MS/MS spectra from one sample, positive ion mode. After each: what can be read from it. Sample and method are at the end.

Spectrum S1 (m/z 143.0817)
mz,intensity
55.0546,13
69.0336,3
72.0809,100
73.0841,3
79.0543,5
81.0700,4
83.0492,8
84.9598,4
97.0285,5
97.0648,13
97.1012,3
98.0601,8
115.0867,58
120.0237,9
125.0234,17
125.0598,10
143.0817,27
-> Likely formula C6H10N2O2 ([M+H]+, ion C6H11N2O2+). Confidence 0.98. Eluted at 43 s.
Candidates for C6H10N2O2 [M+H]+, with the chance of each: AC1LGXVR, CC(C)C1NC(=O)NC1=O (0.24); something else (0.76)
Annotated peaks: 143.0817 precursor; 115.0867 C5H11N2O+; 98.0601 C5H8NO+; 97.0285 C5H5O2+; 83.0492 C5H7O+; 72.0809 C4H10N+; 55.0546 C4H7+

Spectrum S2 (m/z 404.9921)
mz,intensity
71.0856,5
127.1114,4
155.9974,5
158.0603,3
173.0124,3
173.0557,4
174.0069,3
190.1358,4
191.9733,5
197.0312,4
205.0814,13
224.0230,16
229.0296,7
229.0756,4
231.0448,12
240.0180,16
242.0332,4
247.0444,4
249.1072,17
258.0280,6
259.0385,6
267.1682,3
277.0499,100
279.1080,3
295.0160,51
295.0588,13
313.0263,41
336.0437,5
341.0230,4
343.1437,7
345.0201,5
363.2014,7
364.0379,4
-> No annotation. Eluted at 66 s.

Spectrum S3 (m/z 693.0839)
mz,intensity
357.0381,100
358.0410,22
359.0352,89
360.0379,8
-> Unknown. Eluted at 105 s.

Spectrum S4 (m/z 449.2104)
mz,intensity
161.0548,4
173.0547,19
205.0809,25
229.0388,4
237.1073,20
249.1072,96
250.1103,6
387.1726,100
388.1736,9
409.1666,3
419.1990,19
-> Unknown. Eluted at 149 s.

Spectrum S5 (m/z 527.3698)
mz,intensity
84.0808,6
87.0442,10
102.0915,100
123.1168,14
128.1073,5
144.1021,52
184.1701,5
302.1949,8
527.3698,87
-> Likely formula C28H50N2O7 ([M+H]+, ion C28H51N2O7+). Confidence 0.91. Eluted at 151 s.
Candidates for C28H50N2O7 [M+H]+, with the chance of each: CC(=O)OCCN1C(C)(C)CC(OC(=O)CCC(=O)OC2CC(C)(C)N(CCO)C(C)(C)C2)CC1(C)C (in silico) (0.13); something else (0.87)
Annotated peaks: 527.3698 precursor; 184.1701 C11H22NO+; 144.1021 C7H14NO2+; 128.1073 C7H14NO+; 102.0915 C5H12NO+; 87.0442 C4H7O2+; 84.0808 C5H10N+

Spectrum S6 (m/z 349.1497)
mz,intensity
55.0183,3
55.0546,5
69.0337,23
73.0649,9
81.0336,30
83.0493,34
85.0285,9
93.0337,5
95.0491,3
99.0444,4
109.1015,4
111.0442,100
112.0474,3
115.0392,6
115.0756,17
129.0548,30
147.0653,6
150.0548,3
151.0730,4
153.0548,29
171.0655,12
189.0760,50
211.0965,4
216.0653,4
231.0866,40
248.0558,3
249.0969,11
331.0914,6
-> The ion is C15H25O9+. Confidence 0.99. Eluted at 157 s.
Annotated peaks: 249.0969 C10H17O7+; 231.0866 C10H15O6+; 189.0760 C8H13O5+; 171.0655 C8H11O4+; 153.0548 C8H9O3+; 147.0653 C6H11O4+; 129.0548 C6H9O3+; 115.0756 C6H11O2+; 115.0392 C5H7O3+; 111.0442 C6H7O2+; 109.1015 C8H13+; 99.0444 C5H7O2+; 93.0337 C6H5O+; 85.0285 C4H5O2+; 83.0493 C5H7O+; 81.0336 C5H5O+; 73.0649 C4H9O+; 69.0337 C4H5O+; 55.0546 C4H7+

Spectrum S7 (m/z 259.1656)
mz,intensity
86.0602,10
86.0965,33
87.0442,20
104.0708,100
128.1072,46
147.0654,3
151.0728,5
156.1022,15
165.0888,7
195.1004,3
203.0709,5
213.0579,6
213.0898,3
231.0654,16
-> Likely formula C12H22N2O4 ([M+H]+, ion C12H23N2O4+). Likely class: Carboxylic acids and derivatives. Confidence 0.99. Eluted at 158 s.
Annotated peaks: 156.1022 C8H14NO2+; 128.1072 C7H14NO+; 104.0708 C4H10NO2+; 87.0442 C4H7O2+; 86.0965 C5H12N+; 86.0602 C4H8NO+

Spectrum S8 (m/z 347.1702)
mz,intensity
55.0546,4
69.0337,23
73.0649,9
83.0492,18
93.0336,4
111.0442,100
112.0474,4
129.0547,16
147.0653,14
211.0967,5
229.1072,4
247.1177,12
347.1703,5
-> The ion is C16H27O8+. Confidence 0.99. Eluted at 167 s.
Annotated peaks: 347.1703 precursor; 247.1177 C11H19O6+; 211.0967 C11H15O4+; 147.0653 C6H11O4+; 129.0547 C6H9O3+; 111.0442 C6H7O2+; 93.0336 C6H5O+; 83.0492 C5H7O+; 73.0649 C4H9O+; 69.0337 C4H5O+

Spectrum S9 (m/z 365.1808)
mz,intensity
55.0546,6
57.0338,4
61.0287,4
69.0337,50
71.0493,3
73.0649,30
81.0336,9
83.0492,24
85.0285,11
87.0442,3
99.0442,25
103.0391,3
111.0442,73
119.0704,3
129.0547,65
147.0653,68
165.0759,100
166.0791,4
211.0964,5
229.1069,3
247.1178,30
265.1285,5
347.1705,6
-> Likely formula C16H28O9 ([M+H]+, ion C16H29O9+). Confidence 0.77. Eluted at 167 s.
Annotated peaks: 347.1705 C16H27O8+; 265.1285 C11H21O7+; 247.1178 C11H19O6+; 165.0759 C6H13O5+; 147.0653 C6H11O4+; 129.0547 C6H9O3+; 111.0442 C6H7O2+; 99.0442 C5H7O2+; 85.0285 C4H5O2+; 83.0492 C5H7O+; 81.0336 C5H5O+; 73.0649 C4H9O+; 69.0337 C4H5O+; 61.0287 C2H5O2+; 57.0338 C3H5O+; 55.0546 C4H7+

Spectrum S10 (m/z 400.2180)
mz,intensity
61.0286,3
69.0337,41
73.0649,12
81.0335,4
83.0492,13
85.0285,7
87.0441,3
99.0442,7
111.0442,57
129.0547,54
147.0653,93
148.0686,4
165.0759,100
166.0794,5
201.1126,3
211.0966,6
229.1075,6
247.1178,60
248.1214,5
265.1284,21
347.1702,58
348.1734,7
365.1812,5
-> Likely formula C16H30O10 ([M+NH4]+, ion C16H34NO10+). Confidence 1.00. Eluted at 167 s.
Annotated peaks: 365.1812 C16H29O9+; 347.1702 C16H27O8+; 265.1284 C11H21O7+; 211.0966 C11H15O4+; 165.0759 C6H13O5+; 147.0653 C6H11O4+; 129.0547 C6H9O3+; 111.0442 C6H7O2+; 99.0442 C5H7O2+; 85.0285 C4H5O2+; 83.0492 C5H7O+; 73.0649 C4H9O+; 69.0337 C4H5O+

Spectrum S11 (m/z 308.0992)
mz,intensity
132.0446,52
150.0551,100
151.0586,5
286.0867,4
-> Tentative composition C12H14N5O5+. Confidence 0.62. Eluted at 174 s.
Annotated peaks: 150.0551 C8H8NO2+; 132.0446 C8H6NO+

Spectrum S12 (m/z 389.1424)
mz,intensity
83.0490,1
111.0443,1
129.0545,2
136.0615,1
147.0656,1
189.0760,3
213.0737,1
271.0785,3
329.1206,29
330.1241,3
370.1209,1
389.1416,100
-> Likely formula C15H26O10 ([M+Na]+, ion C15H26NaO10+). Confidence 0.91. Eluted at 179 s.
Candidates for C15H26O10 [M+Na]+, with the chance of each: CC(=O)OCC(O)COCC(COCC(O)COC(C)=O)OC(C)=O (0.19); CC(=O)OCC(COCC(COCC(O)CO)OC(C)=O)OC(C)=O (in silico) (0.13); CC(=O)OCC(CO)OCC(CO)OCC(COC(C)=O)OC(C)=O (0.06); something else (0.62)
Annotated peaks: 389.1416 precursor; 329.1206 C13H22NaO8+; 271.0785 C10H16NaO7+; 213.0737 C8H14NaO5+; 189.0760 C8H13O5+; 147.0656 C6H11O4+; 129.0545 C6H9O3+

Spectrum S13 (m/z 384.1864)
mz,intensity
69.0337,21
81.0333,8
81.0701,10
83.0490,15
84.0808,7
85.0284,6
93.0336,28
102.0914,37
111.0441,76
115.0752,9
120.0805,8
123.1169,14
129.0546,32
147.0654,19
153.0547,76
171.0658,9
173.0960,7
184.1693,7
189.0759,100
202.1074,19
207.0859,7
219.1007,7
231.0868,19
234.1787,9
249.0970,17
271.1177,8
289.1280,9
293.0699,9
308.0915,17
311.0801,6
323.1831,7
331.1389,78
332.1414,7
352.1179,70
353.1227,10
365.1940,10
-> The ion is C15H30NO10+. Confidence 1.00. Eluted at 180 s.
Annotated peaks: 331.1389 C15H23O8+; 289.1280 C13H21O7+; 271.1177 C13H19O6+; 249.0970 C10H17O7+; 207.0859 C8H15O6+; 202.1074 C9H16NO4+; 189.0759 C8H13O5+; 184.1693 C11H22NO+; 173.0960 C12H13O+; 171.0658 C8H11O4+; 153.0547 C8H9O3+; 147.0654 C6H11O4+; 129.0546 C6H9O3+; 115.0752 C6H11O2+; 111.0441 C6H7O2+; 93.0336 C6H5O+; 85.0284 C4H5O2+; 83.0490 C5H7O+; 81.0701 C6H9+; 81.0333 C5H5O+; 69.0337 C4H5O+

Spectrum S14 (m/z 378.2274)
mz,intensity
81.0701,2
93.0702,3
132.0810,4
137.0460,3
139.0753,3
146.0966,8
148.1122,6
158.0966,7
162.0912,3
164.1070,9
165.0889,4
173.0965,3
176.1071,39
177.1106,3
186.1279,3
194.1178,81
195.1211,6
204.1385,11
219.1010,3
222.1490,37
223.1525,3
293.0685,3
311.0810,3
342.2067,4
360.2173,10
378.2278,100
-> Likely formula C21H31NO5 ([M+H]+, ion C21H32NO5+). Confidence 0.84. Eluted at 180 s.
Annotated peaks: 378.2278 precursor; 360.2173 C21H30NO4+; 342.2067 C21H28NO3+; 222.1490 C13H20NO2+; 204.1385 C13H18NO+; 194.1178 C11H16NO2+; 176.1071 C11H14NO+; 164.1070 C10H14NO+; 162.0912 C10H12NO+; 158.0966 C11H12N+; 148.1122 C10H14N+; 146.0966 C10H12N+; 132.0810 C9H10N+

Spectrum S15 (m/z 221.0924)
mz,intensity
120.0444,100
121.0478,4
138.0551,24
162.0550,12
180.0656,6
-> The ion is C11H13N2O3+. This ion alone may not settle the call. Confidence 0.91. Eluted at 186 s.
Annotated peaks: 180.0656 C9H10NO3+; 162.0550 C9H8NO2+; 138.0551 C7H8NO2+; 120.0444 C7H6NO+

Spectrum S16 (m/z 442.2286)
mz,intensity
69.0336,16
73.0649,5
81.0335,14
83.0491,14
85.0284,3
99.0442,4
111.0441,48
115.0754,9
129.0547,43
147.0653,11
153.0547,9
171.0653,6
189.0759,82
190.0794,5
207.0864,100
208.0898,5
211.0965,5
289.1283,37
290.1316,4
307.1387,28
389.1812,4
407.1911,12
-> Likely formula C18H32O11 ([M+NH4]+, ion C18H36NO11+). Confidence 1.00. Eluted at 196 s.
Annotated peaks: 407.1911 C18H31O10+; 389.1812 C18H29O9+; 307.1387 C13H23O8+; 211.0965 C11H15O4+; 207.0864 C8H15O6+; 189.0759 C8H13O5+; 171.0653 C8H11O4+; 153.0547 C8H9O3+; 147.0653 C6H11O4+; 129.0547 C6H9O3+; 115.0754 C6H11O2+; 111.0441 C6H7O2+; 83.0491 C5H7O+; 81.0335 C5H5O+; 73.0649 C4H9O+; 69.0336 C4H5O+

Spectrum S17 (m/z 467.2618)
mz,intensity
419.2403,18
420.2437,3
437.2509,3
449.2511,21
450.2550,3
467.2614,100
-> Likely formula C23H40O8 ([M+Na]+, ion C23H40NaO8+). Confidence 0.98. Eluted at 201 s.
Annotated peaks: 467.2614 precursor; 449.2511 C23H38NaO7+; 437.2509 C22H38NaO7+; 419.2403 C22H36NaO6+

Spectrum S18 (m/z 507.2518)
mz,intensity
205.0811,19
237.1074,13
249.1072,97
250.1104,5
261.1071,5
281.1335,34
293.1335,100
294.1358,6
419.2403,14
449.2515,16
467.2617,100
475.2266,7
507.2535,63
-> Unassigned. Eluted at 202 s.

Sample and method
Species: Alternaria
Acquired on: Q Exactive
Study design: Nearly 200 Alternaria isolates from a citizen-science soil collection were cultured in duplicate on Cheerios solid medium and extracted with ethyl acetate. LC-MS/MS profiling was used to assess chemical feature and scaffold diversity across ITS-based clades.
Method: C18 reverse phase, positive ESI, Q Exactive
Extract: ethyl acetate
Time: 3 weeks
Material: fungal culture extract
Project: Chemical and Genetic Fungal Diversity
